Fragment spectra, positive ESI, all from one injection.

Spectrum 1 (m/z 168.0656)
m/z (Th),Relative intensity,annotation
106.066,0.19,C7H8N+ (loss of CH2O3)
122.060,0.41,C7H8NO+ (loss of CH2O2)
150.055,1.00,C8H8NO2+ (loss of H2O)
168.066,0.26,precursor
What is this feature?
The ion is C8H10NO3+. Eluted at 1.3 min.

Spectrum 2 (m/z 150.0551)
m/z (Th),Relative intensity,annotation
77.039,0.11,C6H5+ (loss of C2H3NO2)
78.034,0.04,C5H4N+ (loss of C3H4O2)
93.058,0.10,C6H7N+•
94.065,0.97,C6H8N+ (loss of C2O2)
95.049,0.09,C6H7O+ (loss of C2HNO)
96.045,0.08,C5H6NO+ (loss of C3H2O)
105.045,0.10,
106.065,0.66,C7H8N+ (loss of CO2)
122.060,1.00,C7H8NO+ (loss of CO)
148.040,0.07,
150.055,0.49,precursor
Annotation?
The ion is C8H8NO2+. Co-elutes with scan 1, which gives this ion as a fragment: possibly formed in the source. Eluted at 1.3 min.

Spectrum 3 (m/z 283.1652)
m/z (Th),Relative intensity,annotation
87.092,0.36,C4H11N2+
134.097,0.07,C9H12N+
166.064,0.12,C9H10O3+•
197.081,1.00,C10H13O4+ (loss of C4H10N2)
Annotation?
Ion C14H23N2O4+, likely [M+H]+ of C14H22N2O4; structure open. Eluted at 1.1 min.

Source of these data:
MS platform: Thermo Fusion
Run type: standard
Material: metabolite standards
Dataset: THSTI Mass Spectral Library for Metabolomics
